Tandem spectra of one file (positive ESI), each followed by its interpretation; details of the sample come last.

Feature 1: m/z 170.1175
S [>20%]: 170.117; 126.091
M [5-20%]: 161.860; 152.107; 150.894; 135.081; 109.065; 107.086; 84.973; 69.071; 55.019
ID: Ion formula C9H16NO2+; adduct and structure open. Retention 69 s.
Peaks: 55.019 = C3H3O+; 69.071 = C5H9+; 107.086 = C8H11+ (loss of CH5NO2); 109.065 = C7H9O+ (loss of C2H7NO); 126.091 = C7H12NO+ (loss of C2H4O); 135.081 = C9H11O+ (loss of H2O + NH3); 152.107 = C9H14NO+ (loss of H2O); 170.117 = C9H16NO2+ (precursor)

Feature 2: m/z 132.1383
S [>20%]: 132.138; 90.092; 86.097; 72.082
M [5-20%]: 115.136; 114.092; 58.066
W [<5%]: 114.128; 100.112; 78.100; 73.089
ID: Ion formula C7H18NO+; adduct and structure open. Class: Organonitrogen compounds. Retention 69 s.
Peaks: 58.066 = C3H8N+ (loss of C4H10O); 72.082 = C4H10N+ (loss of C3H8O); 86.097 = C5H12N+ (loss of C2H6O); 90.092 = C4H12NO+ (loss of C3H6); 100.112 = C6H14N+ (loss of CH4O); 114.128 = C7H16N+ (loss of H2O); 132.138 = C7H18NO+ (precursor)

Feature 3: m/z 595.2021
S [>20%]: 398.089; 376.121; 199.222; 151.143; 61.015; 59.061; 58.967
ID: Unassigned. Retention 76 s.

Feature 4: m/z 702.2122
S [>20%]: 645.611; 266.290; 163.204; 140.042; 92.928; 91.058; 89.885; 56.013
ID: No annotation. Retention 77 s.

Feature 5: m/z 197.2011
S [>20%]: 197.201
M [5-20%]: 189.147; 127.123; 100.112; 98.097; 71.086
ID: Ion formula C12H25N2+; adduct and structure open. Retention 77 s.
Peaks: 71.086 = C5H11+; 98.097 = C6H12N+ (loss of C6H13N); 100.112 = C6H14N+ (loss of C6H11N); 127.123 = C7H15N2+ (loss of C5H10); 197.201 = C12H25N2+ (precursor)

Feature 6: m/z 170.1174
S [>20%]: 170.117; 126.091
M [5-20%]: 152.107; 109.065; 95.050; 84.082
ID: Ion formula C9H16NO2+; adduct and structure open. Retention 78 s.
Peaks: 84.082 = C5H10N+ (loss of C4H6O2); 95.050 = C6H7O+ (loss of C3H9NO); 109.065 = C7H9O+ (loss of C2H7NO); 126.091 = C7H12NO+ (loss of C2H4O); 152.107 = C9H14NO+ (loss of H2O); 170.117 = C9H16NO2+ (precursor)

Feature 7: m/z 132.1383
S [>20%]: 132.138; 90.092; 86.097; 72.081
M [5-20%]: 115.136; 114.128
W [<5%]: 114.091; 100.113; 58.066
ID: Likely formula C7H17NO ([M+H]+, ion C7H18NO+). Class: Organonitrogen compounds. Retention 79 s.
Peaks: 58.066 = C3H8N+ (loss of C4H10O); 72.081 = C4H10N+ (loss of C3H8O); 86.097 = C5H12N+ (loss of C2H6O); 90.092 = C4H12NO+ (loss of C3H6); 100.113 = C6H14N+ (loss of CH4O); 114.128 = C7H16N+ (loss of H2O); 132.138 = C7H18NO+ (precursor)
Structure candidates for C7H17NO [M+H]+, most likely first: N-methyl-N-propylpropan-1-amine oxide, CCC[N+](C)([O-])CCC (in silico): 13%; something else: 87%

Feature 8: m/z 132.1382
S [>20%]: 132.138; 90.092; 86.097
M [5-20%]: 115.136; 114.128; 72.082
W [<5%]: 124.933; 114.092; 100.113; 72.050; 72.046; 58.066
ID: Likely formula C7H17NO ([M+H]+, ion C7H18NO+). Retention 89 s.
Peaks: 58.066 = C3H8N+ (loss of C4H10O); 72.082 = C4H10N+ (loss of C3H8O); 86.097 = C5H12N+ (loss of C2H6O); 90.092 = C4H12NO+ (loss of C3H6); 100.113 = C6H14N+ (loss of CH4O); 114.128 = C7H16N+ (loss of H2O); 132.138 = C7H18NO+ (precursor)
Structure candidates for C7H17NO [M+H]+, most likely first: N-methyl-N-propylpropan-1-amine oxide, CCC[N+](C)([O-])CCC (in silico): 13%; something else: 87%

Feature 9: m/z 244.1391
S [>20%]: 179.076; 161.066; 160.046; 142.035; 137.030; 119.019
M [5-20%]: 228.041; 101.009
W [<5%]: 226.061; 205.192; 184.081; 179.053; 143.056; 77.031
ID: Not annotated. Retention 96 s.

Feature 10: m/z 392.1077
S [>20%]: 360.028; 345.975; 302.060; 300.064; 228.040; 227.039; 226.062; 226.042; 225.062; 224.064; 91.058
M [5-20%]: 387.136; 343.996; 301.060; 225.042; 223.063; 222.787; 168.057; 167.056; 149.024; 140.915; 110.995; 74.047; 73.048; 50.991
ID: Unknown. Retention 96 s.

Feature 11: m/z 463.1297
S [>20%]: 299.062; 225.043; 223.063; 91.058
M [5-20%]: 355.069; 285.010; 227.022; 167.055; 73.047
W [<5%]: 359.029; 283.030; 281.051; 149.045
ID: Ion formula C23H22F3N2O3S+; adduct and structure open. Retention 97 s.
Peaks: 91.058 = C4H11S+; 299.062 = C16H13NO3S+•; 355.069 = C19H10F3N2O2+; 359.029 = C17H9F2N2O3S+

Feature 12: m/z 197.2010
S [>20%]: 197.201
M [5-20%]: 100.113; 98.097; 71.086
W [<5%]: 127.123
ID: Ion formula C12H25N2+; adduct and structure open. Retention 105 s.
Peaks: 71.086 = C5H11+; 98.097 = C6H12N+ (loss of C6H13N); 100.113 = C6H14N+ (loss of C6H11N); 127.123 = C7H15N2+ (loss of C5H10); 197.201 = C12H25N2+ (precursor)

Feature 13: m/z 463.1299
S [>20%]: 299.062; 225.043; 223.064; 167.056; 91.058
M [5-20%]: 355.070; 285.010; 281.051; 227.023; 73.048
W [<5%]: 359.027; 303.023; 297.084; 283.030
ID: Best ion formula, uncertain: C23H22F3N2O3S+. Class: Organooxygen compounds. Retention 105 s.
Peaks: 91.058 = C4H11S+; 299.062 = C16H13NO3S+•; 355.070 = C19H10F3N2O2+

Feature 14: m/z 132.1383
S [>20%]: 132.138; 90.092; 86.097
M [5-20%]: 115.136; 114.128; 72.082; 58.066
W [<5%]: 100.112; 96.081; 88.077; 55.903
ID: Ion formula C7H18NO+; adduct and structure open. Class: Organonitrogen compounds. Retention 107 s.
Peaks: 58.066 = C3H8N+ (loss of C4H10O); 72.082 = C4H10N+ (loss of C3H8O); 86.097 = C5H12N+ (loss of C2H6O); 90.092 = C4H12NO+ (loss of C3H6); 100.112 = C6H14N+ (loss of CH4O); 114.128 = C7H16N+ (loss of H2O); 132.138 = C7H18NO+ (precursor)

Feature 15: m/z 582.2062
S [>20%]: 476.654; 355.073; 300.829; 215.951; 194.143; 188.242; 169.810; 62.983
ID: No confident match or formula. Retention 109 s.

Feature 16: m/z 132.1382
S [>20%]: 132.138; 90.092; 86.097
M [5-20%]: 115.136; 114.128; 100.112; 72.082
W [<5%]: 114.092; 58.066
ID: Ion formula C7H18NO+; adduct and structure open. Class: Organonitrogen compounds. Retention 125 s.
Peaks: 58.066 = C3H8N+ (loss of C4H10O); 72.082 = C4H10N+ (loss of C3H8O); 86.097 = C5H12N+ (loss of C2H6O); 90.092 = C4H12NO+ (loss of C3H6); 100.112 = C6H14N+ (loss of CH4O); 114.128 = C7H16N+ (loss of H2O); 132.138 = C7H18NO+ (precursor)

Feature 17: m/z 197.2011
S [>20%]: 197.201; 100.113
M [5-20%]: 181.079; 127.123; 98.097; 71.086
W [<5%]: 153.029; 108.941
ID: Ion formula C12H25N2+; adduct and structure open. Retention 127 s.
Peaks: 71.086 = C5H11+; 98.097 = C6H12N+ (loss of C6H13N); 100.113 = C6H14N+ (loss of C6H11N); 127.123 = C7H15N2+ (loss of C5H10); 197.201 = C12H25N2+ (precursor)

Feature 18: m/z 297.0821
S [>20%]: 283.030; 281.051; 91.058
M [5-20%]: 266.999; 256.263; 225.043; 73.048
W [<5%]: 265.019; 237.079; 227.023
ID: No confident match or formula. Retention 129 s.

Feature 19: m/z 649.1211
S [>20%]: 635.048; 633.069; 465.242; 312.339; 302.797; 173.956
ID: Unknown. Retention 132 s.

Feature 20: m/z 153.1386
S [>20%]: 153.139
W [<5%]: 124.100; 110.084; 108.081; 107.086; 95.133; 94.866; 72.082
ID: Ion formula C9H17N2+; adduct and structure open. Retention 135 s.
Peaks: 72.082 = C4H10N+ (loss of C5H7N); 107.086 = C8H11+ (loss of CH6N2); 108.081 = C7H10N+ (loss of C2H7N); 153.139 = C9H17N2+ (precursor)

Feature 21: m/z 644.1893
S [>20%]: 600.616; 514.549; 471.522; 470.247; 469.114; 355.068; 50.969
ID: No confident match or formula. Retention 135 s.

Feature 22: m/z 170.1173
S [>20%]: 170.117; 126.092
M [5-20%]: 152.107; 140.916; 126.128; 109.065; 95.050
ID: Ion formula C9H16NO2+; adduct and structure open. Retention 135 s.
Peaks: 95.050 = C6H7O+ (loss of C3H9NO); 109.065 = C7H9O+ (loss of C2H7NO); 126.092 = C7H12NO+ (loss of C2H4O); 126.128 = C8H16N+ (loss of CO2); 152.107 = C9H14NO+ (loss of H2O); 170.117 = C9H16NO2+ (precursor)

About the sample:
Source: Homo sapiens
Mass spectrometer: Thermo Scientific Q Exactive Orbitrap
Study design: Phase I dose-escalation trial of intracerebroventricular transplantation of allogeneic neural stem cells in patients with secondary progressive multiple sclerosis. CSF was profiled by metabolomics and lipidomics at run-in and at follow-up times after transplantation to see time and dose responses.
Time: run-in end (before transplantation)
Clinical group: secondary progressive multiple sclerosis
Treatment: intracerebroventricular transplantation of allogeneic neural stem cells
Method: lipidomics positive mode
Material: cerebrospinal fluid
Title: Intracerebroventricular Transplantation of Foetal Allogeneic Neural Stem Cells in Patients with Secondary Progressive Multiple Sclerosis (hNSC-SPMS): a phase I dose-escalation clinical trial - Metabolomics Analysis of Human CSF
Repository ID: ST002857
